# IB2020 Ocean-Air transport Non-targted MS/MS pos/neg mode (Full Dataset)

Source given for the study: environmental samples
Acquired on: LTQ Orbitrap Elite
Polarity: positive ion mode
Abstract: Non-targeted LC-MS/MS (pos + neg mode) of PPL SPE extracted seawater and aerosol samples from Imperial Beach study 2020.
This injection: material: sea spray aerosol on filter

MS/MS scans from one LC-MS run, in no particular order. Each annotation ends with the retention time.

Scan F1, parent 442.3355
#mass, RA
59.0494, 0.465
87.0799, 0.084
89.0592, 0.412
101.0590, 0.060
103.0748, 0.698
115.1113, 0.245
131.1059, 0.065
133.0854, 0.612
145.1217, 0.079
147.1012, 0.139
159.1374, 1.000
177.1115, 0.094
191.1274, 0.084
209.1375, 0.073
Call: Ion C21H48NO8+, likely [M+NH4]+ of C21H44O8; structure open. Likely class: Organooxygen compounds. (p = 0.94). Retention 7.4 min.
Peak assignments: 209.1375 C9H21O5+ | 191.1274 C9H19O4+ | 177.1115 C8H17O4+ | 159.1374 C9H19O2+ | 147.1012 C7H15O3+ | 145.1217 C8H17O2+ | 133.0854 C6H13O3+ | 131.1059 C7H15O2+ | 115.1113 C7H15O+ | 103.0748 C5H11O2+ | 101.0590 C5H9O2+ | 89.0592 C4H9O2+ | 87.0799 C5H11O+ | 59.0494 C3H7O+

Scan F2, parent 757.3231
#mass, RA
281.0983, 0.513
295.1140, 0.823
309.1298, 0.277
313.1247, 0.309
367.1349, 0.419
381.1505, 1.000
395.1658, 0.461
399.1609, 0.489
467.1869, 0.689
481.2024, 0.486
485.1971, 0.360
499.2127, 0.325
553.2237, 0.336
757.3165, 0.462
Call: Ion C34H54NaO17+, likely [M+Na]+ of C34H54O17; structure open. Likely class: Carboxylic acids and derivatives. (p = 0.90). Retention 8.7 min.
Peak assignments: 757.3165 precursor | 499.2127 C22H36NaO11+ | 485.1971 C21H34NaO11+ | 481.2024 C22H34NaO10+ | 467.1869 C21H32NaO10+ | 399.1609 C17H28NaO9+ | 395.1658 C18H28NaO8+ | 381.1505 C17H26NaO8+ | 367.1349 C16H24NaO8+ | 313.1247 C13H22NaO7+ | 309.1298 C14H22NaO6+ | 295.1140 C13H20NaO6+ | 281.0983 C12H18NaO6+

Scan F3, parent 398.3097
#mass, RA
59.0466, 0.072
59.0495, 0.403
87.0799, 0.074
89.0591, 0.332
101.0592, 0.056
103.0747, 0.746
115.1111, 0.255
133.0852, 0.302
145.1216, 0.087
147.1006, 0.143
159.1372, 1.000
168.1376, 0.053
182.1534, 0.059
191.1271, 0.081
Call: Ion C19H44NO7+, likely [M+NH4]+ of C19H40O7; structure open. Likely class: Organooxygen compounds. (p = 0.94). Retention 7.4 min.
Peak assignments: 191.1271 C9H19O4+ | 182.1534 C11H20NO+ | 168.1376 C10H18NO+ | 159.1372 C9H19O2+ | 147.1006 C7H15O3+ | 145.1216 C8H17O2+ | 133.0852 C6H13O3+ | 115.1111 C7H15O+ | 103.0747 C5H11O2+ | 101.0592 C5H9O2+ | 89.0591 C4H9O2+ | 87.0799 C5H11O+ | 59.0495 C3H7O+

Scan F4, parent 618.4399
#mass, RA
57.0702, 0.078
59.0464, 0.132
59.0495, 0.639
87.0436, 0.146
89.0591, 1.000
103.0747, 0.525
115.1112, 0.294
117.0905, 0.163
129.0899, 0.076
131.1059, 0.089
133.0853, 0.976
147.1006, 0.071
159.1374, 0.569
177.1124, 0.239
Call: Ion C29H64NO12+, likely [M+NH4]+ of C29H60O12; structure open. Likely class: Organooxygen compounds. (p = 0.93). Retention 7.6 min.
Peak assignments: 177.1124 C8H17O4+ | 159.1374 C9H19O2+ | 147.1006 C7H15O3+ | 133.0853 C6H13O3+ | 131.1059 C7H15O2+ | 129.0899 C7H13O2+ | 117.0905 C6H13O2+ | 115.1112 C7H15O+ | 103.0747 C5H11O2+ | 89.0591 C4H9O2+ | 87.0436 C4H7O2+ | 59.0495 C3H7O+ | 57.0702 C4H9+

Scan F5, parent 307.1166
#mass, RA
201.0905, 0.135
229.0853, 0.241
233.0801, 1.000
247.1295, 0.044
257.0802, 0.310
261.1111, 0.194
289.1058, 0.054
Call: Ion C16H19O6+, likely [M+H]+ of C16H18O6; structure open. (p = 0.79). Retention 7.2 min.
Peak assignments: 289.1058 C16H17O5+ | 261.1111 C15H17O4+ | 257.0802 C15H13O4+ | 233.0801 C13H13O4+ | 229.0853 C14H13O3+ | 201.0905 C13H13O2+

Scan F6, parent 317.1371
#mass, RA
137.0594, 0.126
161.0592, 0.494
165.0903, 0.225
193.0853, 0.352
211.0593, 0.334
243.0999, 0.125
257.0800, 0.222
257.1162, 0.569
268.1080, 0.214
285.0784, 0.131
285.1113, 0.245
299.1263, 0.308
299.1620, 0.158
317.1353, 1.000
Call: Ion formula C18H21O5+; adduct and structure open. (p = 0.99). Retention 6.9 min.
Peak assignments: 317.1353 precursor | 299.1263 C18H19O4+ | 285.1113 C17H17O4+ | 268.1080 C17H16O3+• | 257.1162 C16H17O3+ | 257.0800 C15H13O4+ | 243.0999 C15H15O3+ | 211.0593 C10H11O5+ | 193.0853 C11H13O3+ | 165.0903 C10H13O2+ | 161.0592 C10H9O2+ | 137.0594 C8H9O2+

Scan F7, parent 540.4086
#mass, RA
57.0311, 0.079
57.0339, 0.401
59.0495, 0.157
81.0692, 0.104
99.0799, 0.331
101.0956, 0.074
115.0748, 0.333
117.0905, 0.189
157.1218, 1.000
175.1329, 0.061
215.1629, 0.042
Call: Ion C27H58NO9+, likely [M+NH4]+ of C27H54O9; structure open. Likely class: Organooxygen compounds. (p = 0.95). Retention 9.2 min.
Peak assignments: 215.1629 C12H23O3+ | 175.1329 C9H19O3+ | 157.1218 C9H17O2+ | 117.0905 C6H13O2+ | 115.0748 C6H11O2+ | 101.0956 C6H13O+ | 99.0799 C6H11O+ | 81.0692 C6H9+ | 59.0495 C3H7O+ | 57.0339 C3H5O+
Structure candidates for C27H54O9 [M+NH4]+, most likely first: C=CCOCC(C)OCC(C)OCC(C)OCC(C)OCC(C)OCC(C)OCC(C)OCC(C)O (in silico) 0.09 | C=CCOC(C)COC(C)COC(C)COC(C)COC(C)COC(C)COC(C)COC(C)CO (in silico) 0.08 | something else 0.83

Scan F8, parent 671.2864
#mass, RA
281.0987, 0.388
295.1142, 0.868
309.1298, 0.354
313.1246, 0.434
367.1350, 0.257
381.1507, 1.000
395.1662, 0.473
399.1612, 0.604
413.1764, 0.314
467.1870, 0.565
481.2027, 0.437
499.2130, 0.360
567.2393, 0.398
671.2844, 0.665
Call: Ion C30H48NaO15+, likely [M+Na]+ of C30H48O15; structure open. Likely class: Carboxylic acids and derivatives. (p = 0.96). Retention 8.4 min.
Peak assignments: 671.2844 precursor | 499.2130 C22H36NaO11+ | 481.2027 C22H34NaO10+ | 467.1870 C21H32NaO10+ | 413.1764 C18H30NaO9+ | 399.1612 C17H28NaO9+ | 395.1662 C18H28NaO8+ | 381.1507 C17H26NaO8+ | 367.1350 C16H24NaO8+ | 313.1246 C13H22NaO7+ | 309.1298 C14H22NaO6+ | 295.1142 C13H20NaO6+ | 281.0987 C12H18NaO6+

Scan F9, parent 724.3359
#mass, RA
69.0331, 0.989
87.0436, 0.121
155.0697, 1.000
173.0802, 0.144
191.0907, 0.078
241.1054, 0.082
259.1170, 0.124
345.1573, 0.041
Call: Ion C32H54NO17+, likely [M+NH4]+ of C32H50O17; structure open. Likely class: Carboxylic acids and derivatives. (p = 0.95). Retention 8.2 min.
Peak assignments: 259.1170 C12H19O6+ | 241.1054 C12H17O5+ | 191.0907 C8H15O5+ | 173.0802 C8H13O4+ | 155.0697 C8H11O3+ | 87.0436 C4H7O2+ | 69.0331 C4H5O+
Structure candidates for C32H50O17 [M+NH4]+, most likely first: CC(O)CC(=O)OC(C)CC(=O)OC(C)CC(=O)OC(C)CC(=O)OC(C)CC(=O)OC(C)CC(=O)OC(C)CC(=O)OC(C)CC(=O)O (in silico) 0.23 | something else 0.77

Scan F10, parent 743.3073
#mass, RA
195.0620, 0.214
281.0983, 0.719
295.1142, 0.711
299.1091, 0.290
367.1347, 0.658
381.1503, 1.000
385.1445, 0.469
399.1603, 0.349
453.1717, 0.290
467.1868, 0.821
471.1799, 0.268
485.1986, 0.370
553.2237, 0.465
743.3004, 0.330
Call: Ion C33H52NaO17+, likely [M+Na]+ of C33H52O17; structure open. Likely class: Carboxylic acids and derivatives. (p = 0.98). Retention 8.5 min.
Peak assignments: 743.3004 precursor | 467.1868 C21H32NaO10+ | 453.1717 C20H30NaO10+ | 399.1603 C17H28NaO9+ | 385.1445 C16H26NaO9+ | 381.1503 C17H26NaO8+ | 367.1347 C16H24NaO8+ | 299.1091 C12H20NaO7+ | 295.1142 C13H20NaO6+ | 281.0983 C12H18NaO6+ | 195.0620 C8H12NaO4+
Structure candidates for C33H52O17 [M+Na]+, most likely first: COC(=O)CC(C)OC(=O)CC(C)OC(=O)CC(C)OC(=O)CC(C)OC(=O)CC(C)OC(=O)CC(C)OC(=O)CC(C)OC(=O)CC(C)O (in silico) 0.16 | something else 0.84

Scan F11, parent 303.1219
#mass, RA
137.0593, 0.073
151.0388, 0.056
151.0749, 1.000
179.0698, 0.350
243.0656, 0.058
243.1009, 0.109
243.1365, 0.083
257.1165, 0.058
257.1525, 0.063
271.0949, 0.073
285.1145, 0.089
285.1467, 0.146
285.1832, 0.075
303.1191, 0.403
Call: Ion C17H19O5+, likely [M+H]+ of C17H18O5; structure open. (p = 0.91). Retention 6.8 min.
Peak assignments: 303.1191 precursor | 271.0949 C16H15O4+ | 257.1165 C16H17O3+ | 243.1009 C15H15O3+ | 179.0698 C10H11O3+ | 151.0749 C9H11O2+ | 151.0388 C8H7O3+ | 137.0593 C8H9O2+
Structure candidates for C17H18O5 [M+H]+, most likely first: 1,2-bis(4-hydroxy-3-methoxyphenyl)propan-1-one, COc1cc(C(=O)C(C)c2ccc(O)c(OC)c2)ccc1O 0.16 | something else 0.84

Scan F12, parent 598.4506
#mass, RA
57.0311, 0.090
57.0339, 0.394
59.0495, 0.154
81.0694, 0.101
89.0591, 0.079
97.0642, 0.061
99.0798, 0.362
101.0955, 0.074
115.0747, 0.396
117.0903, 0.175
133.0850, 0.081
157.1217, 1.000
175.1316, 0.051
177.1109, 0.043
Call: Ion C30H64NO10+, likely [M+NH4]+ of C30H60O10; structure open. Likely class: Organooxygen compounds. (p = 0.94). Retention 9.5 min.
Peak assignments: 177.1109 C8H17O4+ | 175.1316 C9H19O3+ | 157.1217 C9H17O2+ | 133.0850 C6H13O3+ | 117.0903 C6H13O2+ | 115.0747 C6H11O2+ | 101.0955 C6H13O+ | 99.0798 C6H11O+ | 97.0642 C6H9O+ | 89.0591 C4H9O2+ | 81.0694 C6H9+ | 59.0495 C3H7O+ | 57.0339 C3H5O+
Structure candidates for C30H60O10 [M+NH4]+, most likely first: C=CCOC(C)COC(C)COC(C)COC(C)COC(C)COC(C)COC(C)COC(C)COC(C)CO (in silico) 0.09 | C=CCOCC(C)OCC(C)OCC(C)OCC(C)OCC(C)OCC(C)OCC(C)OCC(C)OCC(C)O (in silico) 0.08 | something else 0.83

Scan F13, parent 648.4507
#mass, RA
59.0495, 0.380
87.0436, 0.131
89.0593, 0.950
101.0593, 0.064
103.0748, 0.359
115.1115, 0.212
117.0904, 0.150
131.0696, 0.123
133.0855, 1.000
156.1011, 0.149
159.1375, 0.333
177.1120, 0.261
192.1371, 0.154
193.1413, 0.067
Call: Ion C30H66NO13+, likely [M+NH4]+ of C30H62O13; structure open. Likely class: Organooxygen compounds. (p = 0.95). Retention 7.2 min.
Peak assignments: 192.1371 C12H18NO+ | 177.1120 C8H17O4+ | 159.1375 C9H19O2+ | 156.1011 C8H14NO2+ | 133.0855 C6H13O3+ | 131.0696 C6H11O3+ | 117.0904 C6H13O2+ | 115.1115 C7H15O+ | 103.0748 C5H11O2+ | 101.0593 C5H9O2+ | 89.0593 C4H9O2+ | 87.0436 C4H7O2+ | 59.0495 C3H7O+

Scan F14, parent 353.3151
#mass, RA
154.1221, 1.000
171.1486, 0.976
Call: Ion C21H41N2O2+, likely [M+H]+ of C21H40N2O2; structure open. (p = 0.87). Retention 9.0 min.
Peak assignments: 171.1486 C9H19N2O+ | 154.1221 C9H16NO+

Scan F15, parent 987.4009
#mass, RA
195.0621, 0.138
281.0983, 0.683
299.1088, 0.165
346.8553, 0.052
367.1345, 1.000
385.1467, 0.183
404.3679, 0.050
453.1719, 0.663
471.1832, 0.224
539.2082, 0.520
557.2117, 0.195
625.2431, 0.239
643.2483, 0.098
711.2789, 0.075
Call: Ion C44H68NaO23+, likely [M+Na]+ of C44H68O23; structure open. Likely class: Carboxylic acids and derivatives. (p = 0.93). Retention 9.0 min.
Peak assignments: 711.2789 C32H48NaO16+ | 625.2431 C28H42NaO14+ | 453.1719 C20H30NaO10+ | 367.1345 C16H24NaO8+ | 299.1088 C12H20NaO7+ | 281.0983 C12H18NaO6+ | 195.0621 C8H12NaO4+
Structure candidates for C44H68O23 [M+Na]+, most likely first: CC(O)CC(=O)OC(C)CC(=O)OC(C)CC(=O)OC(C)CC(=O)OC(C)CC(=O)OC(C)CC(=O)OC(C)CC(=O)OC(C)CC(=O)OC(C)CC(=O)OC(C)CC(=O)OC(C)CC(=O)O (in silico) 0.22 | something else 0.78

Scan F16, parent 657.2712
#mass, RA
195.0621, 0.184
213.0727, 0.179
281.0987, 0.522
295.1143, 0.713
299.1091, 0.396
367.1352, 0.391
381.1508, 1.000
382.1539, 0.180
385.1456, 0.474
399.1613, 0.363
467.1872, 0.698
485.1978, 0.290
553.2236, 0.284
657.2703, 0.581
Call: Ion C29H46NaO15+, likely [M+Na]+ of C29H46O15; structure open. Likely class: Carboxylic acids and derivatives. (p = 0.96). Retention 8.1 min.
Peak assignments: 657.2703 precursor | 553.2236 C25H38NaO12+ | 485.1978 C21H34NaO11+ | 467.1872 C21H32NaO10+ | 399.1613 C17H28NaO9+ | 385.1456 C16H26NaO9+ | 381.1508 C17H26NaO8+ | 367.1352 C16H24NaO8+ | 299.1091 C12H20NaO7+ | 295.1143 C13H20NaO6+ | 281.0987 C12H18NaO6+ | 213.0727 C8H14NaO5+ | 195.0621 C8H12NaO4+
Structure candidates for C29H46O15 [M+Na]+, most likely first: COC(=O)CC(C)OC(=O)CC(C)OC(=O)CC(C)OC(=O)CC(C)OC(=O)CC(C)OC(=O)CC(C)OC(=O)CC(C)O (in silico) 0.18 | something else 0.82

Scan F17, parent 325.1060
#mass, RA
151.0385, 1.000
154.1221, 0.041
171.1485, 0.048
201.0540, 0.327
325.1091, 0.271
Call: Ion formula C19H17O5+; adduct and structure open. (p = 1.00). Retention 6.8 min.
Peak assignments: 325.1091 precursor | 201.0540 C12H9O3+ | 151.0385 C8H7O3+

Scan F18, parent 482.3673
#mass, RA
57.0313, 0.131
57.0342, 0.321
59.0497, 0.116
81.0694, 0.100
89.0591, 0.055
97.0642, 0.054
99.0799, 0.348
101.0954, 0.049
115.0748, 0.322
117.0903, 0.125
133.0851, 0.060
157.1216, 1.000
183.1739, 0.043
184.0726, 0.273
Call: Ion C24H52NO8+, likely [M+NH4]+ of C24H48O8; structure open. Likely class: Organooxygen compounds. (p = 0.93). Retention 8.8 min.
Peak assignments: 184.0726 C9H12O4+• | 183.1739 C12H23O+ | 157.1216 C9H17O2+ | 133.0851 C6H13O3+ | 117.0903 C6H13O2+ | 115.0748 C6H11O2+ | 101.0954 C6H13O+ | 99.0799 C6H11O+ | 97.0642 C6H9O+ | 89.0591 C4H9O2+ | 81.0694 C6H9+ | 59.0497 C3H7O+ | 57.0342 C3H5O+
Structure candidates for C24H48O8 [M+NH4]+, most likely first: C=CCOCC(C)OCC(C)OCC(C)OCC(C)OCC(C)OCC(C)OCC(C)O (in silico) 0.15 | C=CCOC(C)COC(C)COC(C)COC(C)COC(C)COC(C)COC(C)CO (in silico) 0.06 | something else 0.79
